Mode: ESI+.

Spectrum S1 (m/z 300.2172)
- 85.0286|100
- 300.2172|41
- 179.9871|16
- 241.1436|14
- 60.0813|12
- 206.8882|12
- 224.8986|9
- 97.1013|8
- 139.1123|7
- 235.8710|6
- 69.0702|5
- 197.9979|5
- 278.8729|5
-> Assigned ions: 241.1436 C13H21O4+, 139.1123 C9H15O+, 97.1013 C7H13+, 85.0286 C4H5O2+, 69.0702 C5H9+, 60.0813 C3H10N+. CAR 9:1, C16H29NO4, [M+H]+; acylcarnitine by its class-specific fragments. RT = 3.5 min

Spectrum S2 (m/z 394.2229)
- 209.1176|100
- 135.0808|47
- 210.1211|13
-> Fragments: 209.1176 C12H17O3+, 135.0808 C9H11O+. C21H28O6, seen as [M+NH4]+; assigned to Bisphenol A bis(2,3-dihydroxypropyl) ether, CC(C)(c1ccc(OCC(O)CO)cc1)c1ccc(OCC(O)CO)cc1. Likely class: Benzene and substituted derivatives. RT = 3.5 min.
Ranked candidates for C21H28O6 [M+NH4]+: Bisphenol A bis(2,3-dihydroxypropyl) ether, CC(C)(c1ccc(OCC(O)CO)cc1)c1ccc(OCC(O)CO)cc1: 0.91 | something else: 0.09

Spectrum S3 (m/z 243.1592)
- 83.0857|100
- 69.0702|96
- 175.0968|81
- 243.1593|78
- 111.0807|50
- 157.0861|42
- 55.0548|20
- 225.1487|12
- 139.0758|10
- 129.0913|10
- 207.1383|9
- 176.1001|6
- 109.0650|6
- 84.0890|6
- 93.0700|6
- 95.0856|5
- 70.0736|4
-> Fragment formulas: 83.0857 C6H11+, 69.0702 C5H9+. The ion is C13H23O4+. RT = 3.6 min

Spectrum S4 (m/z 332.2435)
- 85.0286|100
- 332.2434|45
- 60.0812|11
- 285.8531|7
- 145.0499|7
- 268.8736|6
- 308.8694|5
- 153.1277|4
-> Fragments: 145.0499 C6H9O4+, 85.0286 C4H5O2+, 60.0812 C3H10N+. Lipid: CAR 10:0;O (C17H33NO5, [M+H]+). RT = 3.5 min

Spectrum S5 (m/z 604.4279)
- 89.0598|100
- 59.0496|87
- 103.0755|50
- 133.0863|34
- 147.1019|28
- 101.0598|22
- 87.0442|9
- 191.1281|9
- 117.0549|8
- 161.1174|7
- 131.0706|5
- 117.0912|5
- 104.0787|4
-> Main product ions: 89.0598 C4H9O2+, 59.0496 C3H7O+. C28H62NO12+; most likely C28H58O12 as [M+NH4]+. No structure assigned. Likely class: Organooxygen compounds. RT = 3.5 min

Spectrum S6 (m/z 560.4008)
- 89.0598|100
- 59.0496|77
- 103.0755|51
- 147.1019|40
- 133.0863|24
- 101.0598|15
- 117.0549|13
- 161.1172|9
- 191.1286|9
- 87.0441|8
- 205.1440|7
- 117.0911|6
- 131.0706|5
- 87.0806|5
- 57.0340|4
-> C26H58NO11+; most likely C26H54O11 as [M+NH4]+. No structure assigned. Likely class: Organooxygen compounds. RT = 3.5 min

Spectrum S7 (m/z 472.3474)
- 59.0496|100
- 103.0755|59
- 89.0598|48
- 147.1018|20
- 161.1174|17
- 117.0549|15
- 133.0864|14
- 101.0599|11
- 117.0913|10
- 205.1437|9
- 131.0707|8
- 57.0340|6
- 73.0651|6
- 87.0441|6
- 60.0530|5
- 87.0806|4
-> Fragment formulas: 103.0755 C5H11O2+, 89.0598 C4H9O2+, 59.0496 C3H7O+. C22H50NO9+; most likely C22H46O9 as [M+NH4]+. No structure assigned. Likely class: Organooxygen compounds. RT = 3.5 min

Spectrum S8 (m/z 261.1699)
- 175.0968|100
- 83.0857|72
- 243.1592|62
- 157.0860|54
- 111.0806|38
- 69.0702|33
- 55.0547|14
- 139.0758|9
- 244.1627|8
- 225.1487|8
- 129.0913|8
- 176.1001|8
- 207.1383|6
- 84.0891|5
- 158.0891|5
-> Fragment formulas: 175.0968 C8H15O4+, 83.0857 C6H11+. C13H25O5+; most likely C13H24O5 as [M+H]+. No structure assigned. Likely class: Hydroxy acids and derivatives. RT = 3.6 min.
Ranked candidates for C13H24O5 [M+H]+: CC(C)(CO)COC(=O)CCCCCCC(=O)O (in silico): 0.12 | 8-(5-hydroxypentoxy)-8-oxooctanoic acid, O=C(O)CCCCCCC(=O)OCCCCCO: 0.06 | something else: 0.82

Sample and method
Organism: Homo sapiens
MS platform: Q Exactive
Study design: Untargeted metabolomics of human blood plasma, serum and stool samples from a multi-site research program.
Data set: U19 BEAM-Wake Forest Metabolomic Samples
Keywords: Serum, Plasma, Fecal
MassIVE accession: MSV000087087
